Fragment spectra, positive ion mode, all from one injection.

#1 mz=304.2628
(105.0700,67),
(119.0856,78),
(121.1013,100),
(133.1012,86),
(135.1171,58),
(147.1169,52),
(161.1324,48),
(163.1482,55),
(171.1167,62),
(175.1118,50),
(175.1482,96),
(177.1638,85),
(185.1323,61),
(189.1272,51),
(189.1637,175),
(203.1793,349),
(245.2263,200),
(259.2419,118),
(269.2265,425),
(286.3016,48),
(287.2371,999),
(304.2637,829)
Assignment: Fragments: 287.2371 C20H31O+, 269.2265 C20H29+, 203.1793 C15H23+. The ion is C20H34NO+. Class: Fatty Acyls. Confidence 1.00. tR 1201 s.

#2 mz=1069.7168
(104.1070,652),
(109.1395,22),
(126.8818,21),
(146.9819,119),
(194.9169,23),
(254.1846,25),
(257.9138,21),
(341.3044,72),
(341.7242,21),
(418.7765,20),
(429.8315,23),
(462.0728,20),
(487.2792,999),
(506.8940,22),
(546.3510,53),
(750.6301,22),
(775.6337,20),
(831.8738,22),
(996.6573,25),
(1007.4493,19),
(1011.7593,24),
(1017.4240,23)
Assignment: Assigned ions: 146.9819 C2H5NaO4P+, 104.1070 C5H14NO+. The ion is C52H108N2NaO14P2+. Class: Glycerophospholipids. Confidence 0.99. tR 1381 s.

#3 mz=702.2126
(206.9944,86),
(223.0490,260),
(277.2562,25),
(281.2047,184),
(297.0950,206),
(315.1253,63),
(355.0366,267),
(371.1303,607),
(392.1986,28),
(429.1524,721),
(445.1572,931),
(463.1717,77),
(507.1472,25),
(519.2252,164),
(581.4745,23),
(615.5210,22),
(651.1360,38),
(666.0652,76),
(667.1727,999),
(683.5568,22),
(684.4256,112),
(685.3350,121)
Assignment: Ion C30H35F3N3O13+; neutral C30H34F3N3O13, RDBE 14; structure open. tR 2135 s.

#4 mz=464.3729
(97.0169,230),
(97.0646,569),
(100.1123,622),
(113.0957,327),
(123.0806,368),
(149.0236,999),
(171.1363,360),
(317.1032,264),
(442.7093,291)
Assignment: The ion is C28H50NO4+. Confidence 0.96. tR 2247 s.

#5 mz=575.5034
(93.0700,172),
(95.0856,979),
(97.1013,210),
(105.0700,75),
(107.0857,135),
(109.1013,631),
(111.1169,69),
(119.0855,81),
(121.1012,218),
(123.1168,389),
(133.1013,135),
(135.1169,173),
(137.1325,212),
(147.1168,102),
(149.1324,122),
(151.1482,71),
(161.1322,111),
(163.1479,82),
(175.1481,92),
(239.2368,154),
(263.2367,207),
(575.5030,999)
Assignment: The ion is C37H67O4+. Class: Glycerolipids. Confidence 0.99. tR 2421 s.

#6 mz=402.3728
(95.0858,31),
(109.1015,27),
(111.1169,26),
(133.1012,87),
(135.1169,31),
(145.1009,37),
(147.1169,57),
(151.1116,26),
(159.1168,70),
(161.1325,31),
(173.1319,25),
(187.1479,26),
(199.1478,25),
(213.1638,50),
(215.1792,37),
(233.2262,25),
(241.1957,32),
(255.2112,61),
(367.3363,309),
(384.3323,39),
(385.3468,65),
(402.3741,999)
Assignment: The ion is C27H48NO+. Class: Steroids and steroid derivatives. Confidence 1.00. tR 2973 s.

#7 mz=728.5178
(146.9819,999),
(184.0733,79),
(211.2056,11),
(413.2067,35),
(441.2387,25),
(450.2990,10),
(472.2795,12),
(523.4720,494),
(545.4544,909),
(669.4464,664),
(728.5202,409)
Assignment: The ion is C38H76NNaO8P+. Class: Glycerophospholipids. Confidence 0.96. tR 3014 s.

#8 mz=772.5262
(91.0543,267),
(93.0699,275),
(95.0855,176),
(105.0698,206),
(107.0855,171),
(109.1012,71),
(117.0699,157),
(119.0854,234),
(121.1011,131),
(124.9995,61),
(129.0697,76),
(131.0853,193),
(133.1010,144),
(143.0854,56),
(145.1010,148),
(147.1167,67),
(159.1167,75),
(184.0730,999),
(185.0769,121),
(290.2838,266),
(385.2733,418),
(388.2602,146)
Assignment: The ion is C45H75NO7P+. Class: Glycerophospholipids. Confidence 0.99. tR 3054 s.

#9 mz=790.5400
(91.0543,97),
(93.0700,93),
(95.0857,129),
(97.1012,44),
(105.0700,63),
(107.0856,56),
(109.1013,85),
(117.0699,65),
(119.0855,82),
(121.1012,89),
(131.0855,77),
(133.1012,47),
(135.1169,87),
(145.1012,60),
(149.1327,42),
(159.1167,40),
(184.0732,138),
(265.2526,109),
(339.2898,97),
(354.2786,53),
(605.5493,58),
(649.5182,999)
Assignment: The ion is C45H77NO8P+. Class: Glycerophospholipids. Confidence 1.00. tR 3114 s.

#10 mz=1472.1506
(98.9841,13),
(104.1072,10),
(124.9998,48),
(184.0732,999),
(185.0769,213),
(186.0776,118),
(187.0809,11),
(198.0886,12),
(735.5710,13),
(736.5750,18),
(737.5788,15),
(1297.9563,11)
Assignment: Unknown. tR 3256 s.

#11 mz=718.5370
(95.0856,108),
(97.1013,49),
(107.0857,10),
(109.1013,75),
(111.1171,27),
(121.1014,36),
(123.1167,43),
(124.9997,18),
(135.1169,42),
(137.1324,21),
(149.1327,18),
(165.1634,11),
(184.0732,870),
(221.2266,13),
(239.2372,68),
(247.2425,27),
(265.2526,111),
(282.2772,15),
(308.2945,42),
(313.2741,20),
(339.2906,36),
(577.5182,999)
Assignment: The ion is C39H77NO8P+. Class: Glycerophospholipids. Confidence 1.00. tR 3312 s.

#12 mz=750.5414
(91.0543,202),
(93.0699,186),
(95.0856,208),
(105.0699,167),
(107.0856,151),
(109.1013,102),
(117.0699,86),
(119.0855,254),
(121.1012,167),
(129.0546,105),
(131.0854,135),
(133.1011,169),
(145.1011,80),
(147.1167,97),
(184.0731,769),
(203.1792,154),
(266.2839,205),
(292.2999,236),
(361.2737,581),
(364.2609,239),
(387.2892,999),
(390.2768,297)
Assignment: The ion is C43H77NO7P+. Class: Glycerophospholipids. Confidence 1.00. tR 3324 s.

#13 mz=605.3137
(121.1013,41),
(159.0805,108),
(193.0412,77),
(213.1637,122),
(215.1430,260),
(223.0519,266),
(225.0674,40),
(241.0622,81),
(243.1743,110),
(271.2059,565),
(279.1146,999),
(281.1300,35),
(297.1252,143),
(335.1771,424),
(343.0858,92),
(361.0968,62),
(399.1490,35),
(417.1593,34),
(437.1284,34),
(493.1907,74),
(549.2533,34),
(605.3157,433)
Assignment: Fragments: 335.1771 C19H28O3P+, 279.1146 C15H20O3P+, 271.2059 C19H27O+. C33H50O6P2, seen as [M+H]+. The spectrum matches Bis (2,4-di-tert-butylphenyl) pentaerythritol diphosphite, CC(C)(C)c1ccc(OP2OCC3(CO2)COP(Oc2ccc(C(C)(C)C)cc2C(C)(C)C)OC3)c(C(C)(C)C)c1 (MSI level 2). tR 3353 s.

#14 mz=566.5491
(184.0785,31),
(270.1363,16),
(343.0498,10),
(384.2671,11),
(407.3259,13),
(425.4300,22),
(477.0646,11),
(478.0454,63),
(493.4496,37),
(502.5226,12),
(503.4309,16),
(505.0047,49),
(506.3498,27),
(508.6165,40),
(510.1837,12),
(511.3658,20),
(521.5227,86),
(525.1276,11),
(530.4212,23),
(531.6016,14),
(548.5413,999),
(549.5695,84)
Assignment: The ion is C36H72NO3+. Confidence 0.91. tR 3461 s.

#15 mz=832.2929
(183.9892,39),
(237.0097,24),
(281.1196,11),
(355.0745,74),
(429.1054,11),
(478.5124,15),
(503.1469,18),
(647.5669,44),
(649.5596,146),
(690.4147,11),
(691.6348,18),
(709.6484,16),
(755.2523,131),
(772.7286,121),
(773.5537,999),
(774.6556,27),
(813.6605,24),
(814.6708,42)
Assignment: Unknown. tR 3468 s.

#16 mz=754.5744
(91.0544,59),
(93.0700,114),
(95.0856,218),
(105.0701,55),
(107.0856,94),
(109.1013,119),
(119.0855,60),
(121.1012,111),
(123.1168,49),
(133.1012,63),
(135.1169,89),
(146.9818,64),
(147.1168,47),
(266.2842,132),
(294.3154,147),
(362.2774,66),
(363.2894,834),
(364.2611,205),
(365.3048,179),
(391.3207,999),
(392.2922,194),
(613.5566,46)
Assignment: Fragments: 391.3207 C25H43O3+, 363.2894 C23H39O3+. The ion is C43H81NO7P+. Class: Glycerophospholipids. Confidence 1.00. tR 3516 s.

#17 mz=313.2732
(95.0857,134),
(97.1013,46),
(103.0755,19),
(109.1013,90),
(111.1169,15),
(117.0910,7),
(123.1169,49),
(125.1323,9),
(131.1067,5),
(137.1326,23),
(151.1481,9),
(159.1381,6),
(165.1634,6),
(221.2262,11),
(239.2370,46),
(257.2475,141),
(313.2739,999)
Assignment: The ion is C19H37O3+. Class: Glycerolipids. Confidence 1.00. tR 3578 s.

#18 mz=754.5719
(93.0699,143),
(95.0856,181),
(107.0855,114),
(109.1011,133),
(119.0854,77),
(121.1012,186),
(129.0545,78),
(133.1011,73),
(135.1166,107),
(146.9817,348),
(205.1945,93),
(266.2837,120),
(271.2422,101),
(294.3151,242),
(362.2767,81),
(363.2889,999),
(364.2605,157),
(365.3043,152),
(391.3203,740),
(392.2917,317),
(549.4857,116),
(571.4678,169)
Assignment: The ion is C43H81NO7P+. Class: Glycerophospholipids. Confidence 1.00. tR 3582 s.

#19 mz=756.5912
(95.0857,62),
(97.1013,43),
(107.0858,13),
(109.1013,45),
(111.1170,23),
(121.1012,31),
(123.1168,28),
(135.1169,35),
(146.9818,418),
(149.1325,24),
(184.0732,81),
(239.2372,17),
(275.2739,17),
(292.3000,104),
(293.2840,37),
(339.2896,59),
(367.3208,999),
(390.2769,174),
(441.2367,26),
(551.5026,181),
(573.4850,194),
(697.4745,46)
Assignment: Fragments: 551.5026 C35H67O4+, 390.2769 C20H41NO4P+, 367.3208 C23H43O3+. The ion is C43H83NO7P+. Class: Glycerophospholipids. Confidence 0.99. tR 3606 s.

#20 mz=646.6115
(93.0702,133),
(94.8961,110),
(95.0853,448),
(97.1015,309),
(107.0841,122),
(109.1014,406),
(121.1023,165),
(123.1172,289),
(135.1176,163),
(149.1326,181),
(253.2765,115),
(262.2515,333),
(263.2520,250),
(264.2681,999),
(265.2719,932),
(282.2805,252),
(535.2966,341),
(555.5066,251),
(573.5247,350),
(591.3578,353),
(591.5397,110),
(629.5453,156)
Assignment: ceramide; Cer 42:3;O2; C42H79NO3; [M+H]+. tR 3660 s.

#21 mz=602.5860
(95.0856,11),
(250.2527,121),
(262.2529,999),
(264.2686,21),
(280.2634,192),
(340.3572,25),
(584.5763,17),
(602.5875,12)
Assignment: The ion is C40H76NO2+. Class: Fatty Acyls. Confidence 1.00. tR 3671 s.

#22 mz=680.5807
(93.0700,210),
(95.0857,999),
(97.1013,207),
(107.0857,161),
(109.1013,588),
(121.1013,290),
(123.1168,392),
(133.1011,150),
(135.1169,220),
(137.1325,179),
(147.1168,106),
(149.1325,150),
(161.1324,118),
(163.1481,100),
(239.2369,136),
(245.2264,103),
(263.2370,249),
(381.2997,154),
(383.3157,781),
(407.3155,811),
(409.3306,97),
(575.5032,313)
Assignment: Best ion formula, uncertain: C41H78NO6+. tR 3754 s.

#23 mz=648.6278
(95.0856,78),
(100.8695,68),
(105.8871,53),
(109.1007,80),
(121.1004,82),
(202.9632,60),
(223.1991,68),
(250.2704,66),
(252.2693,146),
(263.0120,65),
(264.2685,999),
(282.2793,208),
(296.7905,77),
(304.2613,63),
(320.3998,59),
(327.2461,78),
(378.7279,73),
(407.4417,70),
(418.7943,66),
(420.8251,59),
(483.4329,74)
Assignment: Cer 18:1;O2/24:1, C42H81NO3, [M+H]+; ceramide by its class-specific fragments. tR 3771 s.

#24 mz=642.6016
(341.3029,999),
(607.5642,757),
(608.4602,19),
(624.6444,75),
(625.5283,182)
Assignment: [M+NH4]+ of DG 18:0_18:0, C39H76O5 (rule-based lipid annotation). tR 3864 s.

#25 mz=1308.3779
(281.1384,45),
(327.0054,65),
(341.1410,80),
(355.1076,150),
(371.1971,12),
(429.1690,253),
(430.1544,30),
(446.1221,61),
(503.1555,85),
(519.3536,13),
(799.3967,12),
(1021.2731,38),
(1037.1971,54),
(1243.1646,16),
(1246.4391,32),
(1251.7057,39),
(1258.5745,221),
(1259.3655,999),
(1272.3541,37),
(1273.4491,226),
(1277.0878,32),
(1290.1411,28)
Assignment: Unknown. tR 3904 s.

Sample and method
Sample origin: Mus musculus
Acquired on: LTQ Orbitrap Velos Pro
Study design: Lipidomics of mouse lung after infection with wild-type or mutant H7N9 influenza virus, compared with mock inoculation. Lungs were collected at 1, 2, 4 and 7 days after infection with about 5 biological replicates per group.
Method: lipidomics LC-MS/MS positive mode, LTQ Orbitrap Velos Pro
Material: lung
Time: 2 days
Data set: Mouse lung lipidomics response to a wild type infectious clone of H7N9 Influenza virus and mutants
Tags: omics, lipidomics, H7N9
Repository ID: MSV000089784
